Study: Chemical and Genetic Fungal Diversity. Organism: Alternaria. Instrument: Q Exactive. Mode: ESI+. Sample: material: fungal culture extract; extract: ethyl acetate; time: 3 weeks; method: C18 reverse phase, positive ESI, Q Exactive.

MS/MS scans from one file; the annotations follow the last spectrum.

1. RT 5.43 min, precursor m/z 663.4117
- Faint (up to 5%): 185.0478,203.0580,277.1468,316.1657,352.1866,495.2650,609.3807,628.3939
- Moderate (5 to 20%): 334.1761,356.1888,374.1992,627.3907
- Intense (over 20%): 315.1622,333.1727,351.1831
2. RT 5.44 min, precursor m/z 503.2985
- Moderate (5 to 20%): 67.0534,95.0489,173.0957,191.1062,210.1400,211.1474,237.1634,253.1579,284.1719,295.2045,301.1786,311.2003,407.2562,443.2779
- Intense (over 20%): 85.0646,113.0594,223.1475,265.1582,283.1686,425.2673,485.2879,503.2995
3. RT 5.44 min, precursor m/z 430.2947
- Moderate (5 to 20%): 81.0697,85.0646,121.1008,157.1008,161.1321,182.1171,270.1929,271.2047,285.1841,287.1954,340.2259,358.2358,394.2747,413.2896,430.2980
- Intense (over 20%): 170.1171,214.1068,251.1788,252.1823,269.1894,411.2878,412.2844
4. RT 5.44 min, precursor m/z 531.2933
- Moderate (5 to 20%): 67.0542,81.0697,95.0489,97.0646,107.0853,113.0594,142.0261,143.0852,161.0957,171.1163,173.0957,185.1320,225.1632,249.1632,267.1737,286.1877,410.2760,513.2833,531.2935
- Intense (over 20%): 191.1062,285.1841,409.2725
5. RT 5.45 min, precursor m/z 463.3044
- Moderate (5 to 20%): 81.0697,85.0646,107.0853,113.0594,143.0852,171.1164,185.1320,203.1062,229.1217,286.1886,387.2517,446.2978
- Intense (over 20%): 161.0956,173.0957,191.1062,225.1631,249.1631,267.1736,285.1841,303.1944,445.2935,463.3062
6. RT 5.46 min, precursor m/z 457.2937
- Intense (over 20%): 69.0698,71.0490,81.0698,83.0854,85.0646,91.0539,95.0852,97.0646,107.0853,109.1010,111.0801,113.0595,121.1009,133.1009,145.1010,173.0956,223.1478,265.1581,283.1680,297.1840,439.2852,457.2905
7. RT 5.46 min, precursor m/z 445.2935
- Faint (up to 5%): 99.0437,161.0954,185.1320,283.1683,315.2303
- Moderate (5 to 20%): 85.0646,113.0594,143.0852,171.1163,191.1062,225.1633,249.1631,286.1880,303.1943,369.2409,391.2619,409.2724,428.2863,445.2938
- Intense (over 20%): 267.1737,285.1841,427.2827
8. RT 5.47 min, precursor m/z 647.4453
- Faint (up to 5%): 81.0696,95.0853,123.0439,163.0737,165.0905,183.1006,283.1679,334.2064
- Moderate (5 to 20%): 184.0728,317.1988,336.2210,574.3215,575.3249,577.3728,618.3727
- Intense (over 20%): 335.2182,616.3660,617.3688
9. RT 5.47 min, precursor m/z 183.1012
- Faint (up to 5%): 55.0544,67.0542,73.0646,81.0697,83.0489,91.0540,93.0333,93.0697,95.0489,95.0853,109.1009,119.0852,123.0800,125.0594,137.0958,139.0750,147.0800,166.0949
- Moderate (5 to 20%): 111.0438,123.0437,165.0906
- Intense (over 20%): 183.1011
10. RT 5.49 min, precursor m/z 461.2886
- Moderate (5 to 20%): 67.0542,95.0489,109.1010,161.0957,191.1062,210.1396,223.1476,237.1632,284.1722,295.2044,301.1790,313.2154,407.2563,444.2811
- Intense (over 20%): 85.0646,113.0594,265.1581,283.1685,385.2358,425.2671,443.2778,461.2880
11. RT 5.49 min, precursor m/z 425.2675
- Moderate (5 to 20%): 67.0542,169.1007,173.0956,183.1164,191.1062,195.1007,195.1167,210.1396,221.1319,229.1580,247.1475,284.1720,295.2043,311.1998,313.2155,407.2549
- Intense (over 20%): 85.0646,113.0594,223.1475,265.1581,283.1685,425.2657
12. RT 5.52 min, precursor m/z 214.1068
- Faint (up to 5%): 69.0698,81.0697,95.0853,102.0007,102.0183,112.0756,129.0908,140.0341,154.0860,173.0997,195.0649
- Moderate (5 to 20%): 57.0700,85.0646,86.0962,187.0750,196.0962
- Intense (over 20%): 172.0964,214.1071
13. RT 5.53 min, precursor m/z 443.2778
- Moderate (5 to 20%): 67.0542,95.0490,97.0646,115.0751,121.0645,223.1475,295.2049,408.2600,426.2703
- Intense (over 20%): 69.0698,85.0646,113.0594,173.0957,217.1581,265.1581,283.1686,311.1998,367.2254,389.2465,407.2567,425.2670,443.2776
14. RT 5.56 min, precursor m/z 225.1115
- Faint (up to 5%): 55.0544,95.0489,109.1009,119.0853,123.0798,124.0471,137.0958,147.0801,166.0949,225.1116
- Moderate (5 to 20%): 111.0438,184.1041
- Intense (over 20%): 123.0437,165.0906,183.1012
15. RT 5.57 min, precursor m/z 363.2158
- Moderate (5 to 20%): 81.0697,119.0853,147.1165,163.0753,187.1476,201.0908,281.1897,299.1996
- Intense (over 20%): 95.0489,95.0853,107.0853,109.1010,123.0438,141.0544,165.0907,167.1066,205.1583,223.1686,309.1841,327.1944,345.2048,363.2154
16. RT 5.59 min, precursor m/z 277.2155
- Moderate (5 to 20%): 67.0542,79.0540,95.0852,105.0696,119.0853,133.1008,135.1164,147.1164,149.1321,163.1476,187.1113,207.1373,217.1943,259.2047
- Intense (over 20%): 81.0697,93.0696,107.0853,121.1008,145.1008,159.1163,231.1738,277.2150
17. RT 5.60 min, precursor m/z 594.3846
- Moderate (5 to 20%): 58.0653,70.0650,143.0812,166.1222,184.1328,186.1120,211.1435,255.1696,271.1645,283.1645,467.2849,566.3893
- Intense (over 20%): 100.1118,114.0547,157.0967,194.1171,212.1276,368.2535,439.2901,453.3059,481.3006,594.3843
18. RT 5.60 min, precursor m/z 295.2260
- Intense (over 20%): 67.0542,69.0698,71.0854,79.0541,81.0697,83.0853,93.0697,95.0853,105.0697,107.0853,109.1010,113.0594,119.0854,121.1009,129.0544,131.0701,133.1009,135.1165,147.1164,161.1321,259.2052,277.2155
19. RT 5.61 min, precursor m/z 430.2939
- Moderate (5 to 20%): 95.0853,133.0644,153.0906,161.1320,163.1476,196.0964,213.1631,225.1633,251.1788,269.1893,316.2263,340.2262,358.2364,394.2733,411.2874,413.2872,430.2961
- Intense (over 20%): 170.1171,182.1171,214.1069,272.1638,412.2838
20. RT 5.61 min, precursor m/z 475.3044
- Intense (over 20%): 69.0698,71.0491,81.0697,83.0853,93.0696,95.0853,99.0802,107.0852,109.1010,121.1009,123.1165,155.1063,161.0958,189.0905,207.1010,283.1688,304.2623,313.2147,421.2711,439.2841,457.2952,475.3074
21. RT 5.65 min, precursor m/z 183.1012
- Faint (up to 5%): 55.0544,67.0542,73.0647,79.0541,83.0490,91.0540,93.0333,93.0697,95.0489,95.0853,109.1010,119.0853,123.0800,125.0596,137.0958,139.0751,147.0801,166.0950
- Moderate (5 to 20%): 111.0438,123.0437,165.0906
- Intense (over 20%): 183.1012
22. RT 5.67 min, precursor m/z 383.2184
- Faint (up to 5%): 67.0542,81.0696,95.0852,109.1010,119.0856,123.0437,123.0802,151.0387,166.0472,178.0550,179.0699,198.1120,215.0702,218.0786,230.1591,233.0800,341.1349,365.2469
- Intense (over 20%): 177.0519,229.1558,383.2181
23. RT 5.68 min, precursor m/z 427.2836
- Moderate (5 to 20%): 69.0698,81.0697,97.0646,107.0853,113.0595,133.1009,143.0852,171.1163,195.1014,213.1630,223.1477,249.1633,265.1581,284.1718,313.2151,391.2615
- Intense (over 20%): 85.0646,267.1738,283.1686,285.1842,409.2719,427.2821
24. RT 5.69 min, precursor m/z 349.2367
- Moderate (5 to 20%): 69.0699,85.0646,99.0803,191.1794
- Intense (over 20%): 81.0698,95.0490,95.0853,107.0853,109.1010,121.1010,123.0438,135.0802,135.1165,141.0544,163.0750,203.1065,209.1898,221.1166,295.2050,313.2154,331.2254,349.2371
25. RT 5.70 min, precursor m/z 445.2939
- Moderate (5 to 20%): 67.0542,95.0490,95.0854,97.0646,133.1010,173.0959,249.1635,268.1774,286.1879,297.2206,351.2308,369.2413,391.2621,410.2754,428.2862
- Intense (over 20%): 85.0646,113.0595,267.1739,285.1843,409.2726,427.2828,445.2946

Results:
1 (663.4117): Unassigned.
2 (503.2985): The ion is C29H43O7+. Estimated probability 1.00.
Peak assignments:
- 503.2995 precursor
- 485.2879 C29H41O6+ (H2O lost)
- 443.2779 C27H39O5+ (C2H4O2 lost)
- 425.2673 C27H37O4+ (C2H6O3 lost)
- 407.2562 C27H35O3+ (C2H8O4 lost)
- 311.2003 C21H27O2+
- 301.1786 C19H25O3+
- 295.2045 C21H27O+
- 283.1686 C19H23O2+
- 265.1582 C19H21O+
- 253.1579 C18H21O+
- 237.1634 C18H21+
- 223.1475 C17H19+
- 211.1474 C16H19+
- 210.1400 C16H18+•
- 191.1062 C12H15O2+
- 173.0957 C12H13O+
- 113.0594 C6H9O2+
- 95.0489 C6H7O+
- 85.0646 C5H9O+
- 67.0534 C5H7+
3 (430.2947): The ion is C26H40NO4+. Estimated probability 1.00.
Peak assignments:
- 430.2980 precursor
- 412.2844 C26H38NO3+ (H2O lost)
- 358.2358 C22H32NO3+ (C4H8O lost)
- 340.2259 C22H30NO2+ (C4H10O2 lost)
- 285.1841 C19H25O2+
- 271.2047 C19H27O+
- 269.1894 C19H25O+
- 251.1788 C19H23+
- 214.1068 C10H16NO4+
- 182.1171 C10H16NO2+
- 170.1171 C9H16NO2+
- 161.1321 C12H17+
- 157.1008 C12H13+
- 85.0646 C5H9O+
- 81.0697 C6H9+
4 (531.2933): The ion is C30H43O8+. Estimated probability 0.98.
Peak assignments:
- 531.2935 precursor
- 513.2833 C30H41O7+ (H2O lost)
- 409.2725 C27H37O3+
- 285.1841 C19H25O2+
- 267.1737 C19H23O+
- 249.1632 C19H21+
- 225.1632 C17H21+
- 191.1062 C12H15O2+
- 185.1320 C14H17+
- 173.0957 C12H13O+
- 171.1163 C13H15+
- 161.0957 C11H13O+
- 143.0852 C11H11+
- 113.0594 C6H9O2+
- 107.0853 C8H11+
- 97.0646 C6H9O+
- 95.0489 C6H7O+
- 81.0697 C6H9+
- 67.0542 C5H7+
5 (463.3044): The ion is C27H43O6+.
Peak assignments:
- 463.3062 precursor
- 445.2935 C27H41O5+ (H2O lost)
- 387.2517 C24H35O4+ (C3H8O2 lost)
- 303.1944 C19H27O3+
- 285.1841 C19H25O2+
- 249.1631 C19H21+
- 229.1217 C15H17O2+
- 225.1631 C17H21+
- 203.1062 C13H15O2+
- 191.1062 C12H15O2+
- 185.1320 C14H17+
- 173.0957 C12H13O+
- 171.1164 C13H15+
- 161.0956 C11H13O+
- 143.0852 C11H11+
- 113.0594 C6H9O2+
- 107.0853 C8H11+
- 85.0646 C5H9O+
- 81.0697 C6H9+
6 (457.2937): Unknown.
7 (445.2935): The ion is C27H41O5+. Likely class: Steroids and steroid derivatives. Estimated probability 1.00.
Peak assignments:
- 445.2938 precursor
- 427.2827 C27H39O4+ (H2O lost)
- 409.2724 C27H37O3+ (2 H2O lost)
- 391.2619 C27H35O2+ (3 H2O lost)
- 369.2409 C24H33O3+ (C3H8O2 lost)
- 315.2303 C21H31O2+
- 303.1943 C19H27O3+
- 285.1841 C19H25O2+
- 283.1683 C19H23O2+
- 267.1737 C19H23O+
- 225.1633 C17H21+
- 191.1062 C12H15O2+
- 185.1320 C14H17+
- 171.1163 C13H15+
- 161.0954 C11H13O+
- 143.0852 C11H11+
- 113.0594 C6H9O2+
- 99.0437 C5H7O2+
- 85.0646 C5H9O+
8 (647.4453): No confident match or formula.
9 (183.1012): Ion C10H15O3+, likely [M+H]+ of C10H14O3; structure open. Estimated probability 0.97.
Peak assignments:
- 183.1011 precursor
- 165.0906 C10H13O2+ (H2O lost)
- 147.0800 C10H11O+ (2 H2O lost)
- 137.0958 C9H13O+ (CH2O2 lost)
- 125.0594 C7H9O2+ (C3H6O lost)
- 123.0800 C8H11O+ (C2H4O2 lost)
- 123.0437 C7H7O2+ (C3H8O lost)
- 119.0852 C9H11+ (CH2O2 + H2O lost)
- 111.0438 C6H7O2+ (C4H8O lost)
- 109.1009 C8H13+ (C2H2O3 lost)
- 95.0853 C7H11+ (C3H4O3 lost)
- 95.0489 C6H7O+ (C4H8O2 lost)
- 93.0697 C7H9+ (C3H6O3 lost)
- 93.0333 C6H5O+ (C4H10O2 lost)
- 83.0489 C5H7O+
- 81.0697 C6H9+
- 73.0646 C4H9O+
- 67.0542 C5H7+
- 55.0544 C4H7+
10 (461.2886): The ion is C27H41O6+. Estimated probability 1.00.
Peak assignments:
- 461.2880 precursor
- 443.2778 C27H39O5+ (H2O lost)
- 425.2671 C27H37O4+ (2 H2O lost)
- 407.2563 C27H35O3+ (3 H2O lost)
- 385.2358 C24H33O4+ (C3H8O2 lost)
- 313.2154 C21H29O2+
- 301.1790 C19H25O3+
- 295.2044 C21H27O+
- 283.1685 C19H23O2+
- 237.1632 C18H21+
- 223.1476 C17H19+
- 191.1062 C12H15O2+
- 161.0957 C11H13O+
- 113.0594 C6H9O2+
- 109.1010 C8H13+
- 95.0489 C6H7O+
- 85.0646 C5H9O+
- 67.0542 C5H7+
11 (425.2675): The ion is C27H37O4+. Estimated probability 1.00.
Peak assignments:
- 425.2657 precursor
- 313.2155 C21H29O2+
- 311.1998 C21H27O2+
- 295.2043 C21H27O+
- 283.1685 C19H23O2+
- 265.1581 C19H21O+
- 247.1475 C19H19+
- 229.1580 C16H21O+
- 223.1475 C17H19+
- 221.1319 C17H17+
- 210.1396 C16H18+•
- 195.1167 C15H15+
- 195.1007 C11H15O3+
- 191.1062 C12H15O2+
- 183.1164 C14H15+
- 173.0956 C12H13O+
- 169.1007 C13H13+
- 113.0594 C6H9O2+
- 85.0646 C5H9O+
- 67.0542 C5H7+
12 (214.1068): The ion is C10H16NO4+. Estimated probability 1.00.
Peak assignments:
- 214.1071 precursor
- 196.0962 C10H14NO3+ (H2O lost)
- 172.0964 C8H14NO3+ (C2H2O lost)
- 86.0962 C5H12N+
- 85.0646 C5H9O+
- 57.0700 C4H9+
13 (443.2778): The ion is C27H39O5+. Estimated probability 1.00.
Peak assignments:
- 443.2776 precursor
- 425.2670 C27H37O4+ (H2O lost)
- 407.2567 C27H35O3+ (2 H2O lost)
- 389.2465 C27H33O2+ (3 H2O lost)
- 367.2254 C24H31O3+ (C3H8O2 lost)
- 311.1998 C21H27O2+
- 295.2049 C21H27O+
- 283.1686 C19H23O2+
- 265.1581 C19H21O+
- 223.1475 C17H19+
- 217.1581 C15H21O+
- 173.0957 C12H13O+
- 121.0645 C8H9O+
- 115.0751 C6H11O2+
- 113.0594 C6H9O2+
- 97.0646 C6H9O+
- 95.0490 C6H7O+
- 85.0646 C5H9O+
- 69.0698 C5H9+
- 67.0542 C5H7+
14 (225.1115): Ion C12H17O4+, likely [M+H]+ of C12H16O4; structure open.
Peak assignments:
- 225.1116 precursor
- 183.1012 C10H15O3+ (C2H2O lost)
- 165.0906 C10H13O2+ (C2H4O2 lost)
- 123.0437 C7H7O2+
- 111.0438 C6H7O2+
15 (363.2158): The ion is C21H31O5+.
Peak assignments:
- 363.2154 precursor
- 345.2048 C21H29O4+ (H2O lost)
- 327.1944 C21H27O3+ (2 H2O lost)
- 309.1841 C21H25O2+ (3 H2O lost)
- 299.1996 C20H27O2+ (CH2O2 + H2O lost)
- 281.1897 C20H25O+ (CH6O4 lost)
- 223.1686 C14H23O2+
- 205.1583 C14H21O+
- 201.0908 C13H13O2+
- 187.1476 C14H19+
- 167.1066 C10H15O2+
- 165.0907 C10H13O2+
- 163.0753 C10H11O2+
- 147.1165 C11H15+
- 141.0544 C7H9O3+
- 123.0438 C7H7O2+
- 119.0853 C9H11+
- 109.1010 C8H13+
- 107.0853 C8H11+
- 95.0853 C7H11+
- 95.0489 C6H7O+
- 81.0697 C6H9+
16 (277.2155): The ion is C18H29O2+. Estimated probability 1.00.
Peak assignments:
- 277.2150 precursor
- 259.2047 C18H27O+ (H2O lost)
- 231.1738 C16H23O+ (C2H6O lost)
- 217.1943 C16H25+ (C2H4O2 lost)
- 207.1373 C13H19O2+ (C5H10 lost)
- 163.1476 C12H19+
- 159.1163 C12H15+
- 149.1321 C11H17+
- 147.1164 C11H15+
- 145.1008 C11H13+
- 135.1164 C10H15+
- 133.1008 C10H13+
- 119.0853 C9H11+
- 107.0853 C8H11+
- 105.0696 C8H9+
- 95.0852 C7H11+
- 93.0696 C7H9+
- 81.0697 C6H9+
- 79.0540 C6H7+
- 67.0542 C5H7+
17 (594.3846): The ion is C30H52N5O7+. Likely class: Peptidomimetics.
Peak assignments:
- 594.3843 precursor
- 566.3893 C29H52N5O6+ (CO lost)
- 481.3006 C24H41N4O6+
- 467.2849 C23H39N4O6+
- 453.3059 C23H41N4O5+
- 439.2901 C22H39N4O5+
- 368.2535 C19H34N3O4+
- 283.1645 C14H23N2O4+
- 271.1645 C13H23N2O4+
- 255.1696 C13H23N2O3+
- 212.1276 C11H18NO3+
- 211.1435 C11H19N2O2+
- 194.1171 C11H16NO2+
- 186.1120 C9H16NO3+
- 184.1328 C10H18NO2+
- 166.1222 C10H16NO+
- 157.0967 C7H13N2O2+
- 143.0812 C6H11N2O2+
- 114.0547 C5H8NO2+
- 100.1118 C6H14N+
- 70.0650 C4H8N+
- 58.0653 C3H8N+
18 (295.2260): The ion is C18H31O3+.
Peak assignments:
- 277.2155 C18H29O2+ (H2O lost)
- 259.2052 C18H27O+ (2 H2O lost)
- 161.1321 C12H17+
- 147.1164 C11H15+
- 135.1165 C10H15+
- 133.1009 C10H13+
- 131.0701 C6H11O3+
- 129.0544 C6H9O3+
- 119.0854 C9H11+
- 113.0594 C6H9O2+
- 109.1010 C8H13+
- 107.0853 C8H11+
- 105.0697 C8H9+
- 95.0853 C7H11+
- 93.0697 C7H9+
- 83.0853 C6H11+
- 81.0697 C6H9+
- 79.0541 C6H7+
- 71.0854 C5H11+
- 69.0698 C5H9+
- 67.0542 C5H7+
19 (430.2939): C26H39NO4, [M+H]+: C1(C)OC1(C)C1C=CC2CC(C)CC(C)C2C1C(=O)c1c(O)c(C(C)CC)n(C)c1O or an isomer (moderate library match).
Peak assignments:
- 430.2961 precursor
- 412.2838 C26H38NO3+ (H2O lost)
- 394.2733 C26H36NO2+ (2 H2O lost)
- 358.2364 C22H32NO3+ (C4H8O lost)
- 340.2262 C22H30NO2+ (C4H10O2 lost)
- 316.2263 C20H30NO2+
- 225.1633 C17H21+
- 214.1069 C10H16NO4+
- 213.1631 C16H21+
- 196.0964 C10H14NO3+
- 182.1171 C10H16NO2+
- 170.1171 C9H16NO2+
- 163.1476 C12H19+
- 161.1320 C12H17+
- 95.0853 C7H11+
20 (475.3044): Not annotated.
21 (183.1012): The ion is C10H15O3+.
Peak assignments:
- 183.1012 precursor
- 165.0906 C10H13O2+ (H2O lost)
- 147.0801 C10H11O+ (2 H2O lost)
- 139.0751 C8H11O2+ (C2H4O lost)
- 137.0958 C9H13O+ (CH2O2 lost)
- 125.0596 C7H9O2+ (C3H6O lost)
- 123.0800 C8H11O+ (C2H4O2 lost)
- 123.0437 C7H7O2+ (C3H8O lost)
- 119.0853 C9H11+ (CH2O2 + H2O lost)
- 111.0438 C6H7O2+ (C4H8O lost)
- 109.1010 C8H13+ (C2H2O3 lost)
- 95.0853 C7H11+ (C3H4O3 lost)
- 95.0489 C6H7O+ (C4H8O2 lost)
- 93.0697 C7H9+ (C3H6O3 lost)
- 93.0333 C6H5O+ (C4H10O2 lost)
- 91.0540 C7H7+ (C3H8O3 lost)
- 83.0490 C5H7O+
- 79.0541 C6H7+
- 73.0647 C4H9O+
- 67.0542 C5H7+
- 55.0544 C4H7+
22 (383.2184): Ion C22H32NaO4+, likely [M+Na]+ of C22H32O4; structure open. Estimated probability 0.95.
Peak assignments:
- 383.2181 precursor
- 233.0800 C13H13O4+
- 229.1558 C14H22NaO+
- 179.0699 C10H11O3+
- 177.0519 C8H10NaO3+
- 151.0387 C8H7O3+
- 109.1010 C8H13+
23 (427.2836): The ion is C27H39O4+.
Peak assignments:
- 427.2821 precursor
- 409.2719 C27H37O3+ (H2O lost)
- 391.2615 C27H35O2+ (2 H2O lost)
- 313.2151 C21H29O2+
- 285.1842 C19H25O2+
- 283.1686 C19H23O2+
- 267.1738 C19H23O+
- 265.1581 C19H21O+
- 249.1633 C19H21+
- 223.1477 C17H19+
- 213.1630 C16H21+
- 195.1014 C11H15O3+
- 171.1163 C13H15+
- 143.0852 C11H11+
- 133.1009 C10H13+
- 113.0595 C6H9O2+
- 107.0853 C8H11+
- 97.0646 C6H9O+
- 85.0646 C5H9O+
- 81.0697 C6H9+
- 69.0698 C5H9+
24 (349.2367): The ion is C21H33O4+.
Peak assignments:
- 349.2371 precursor
- 331.2254 C21H31O3+ (H2O lost)
- 313.2154 C21H29O2+ (2 H2O lost)
- 295.2050 C21H27O+ (3 H2O lost)
- 221.1166 C13H17O3+
- 209.1898 C14H25O+
- 203.1065 C13H15O2+
- 191.1794 C14H23+
- 163.0750 C10H11O2+
- 141.0544 C7H9O3+
- 135.1165 C10H15+
- 135.0802 C9H11O+
- 123.0438 C7H7O2+
- 109.1010 C8H13+
- 107.0853 C8H11+
- 99.0803 C6H11O+
- 95.0853 C7H11+
- 95.0490 C6H7O+
- 85.0646 C5H9O+
- 81.0698 C6H9+
- 69.0699 C5H9+
25 (445.2939): The ion is C27H41O5+.
Peak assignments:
- 445.2946 precursor
- 427.2828 C27H39O4+ (H2O lost)
- 409.2726 C27H37O3+ (2 H2O lost)
- 391.2621 C27H35O2+ (3 H2O lost)
- 369.2413 C24H33O3+ (C3H8O2 lost)
- 351.2308 C24H31O2+ (C3H10O3 lost)
- 297.2206 C21H29O+
- 285.1843 C19H25O2+
- 267.1739 C19H23O+
- 173.0959 C12H13O+
- 133.1010 C10H13+
- 113.0595 C6H9O2+
- 97.0646 C6H9O+
- 95.0854 C7H11+
- 95.0490 C6H7O+
- 85.0646 C5H9O+
- 67.0542 C5H7+
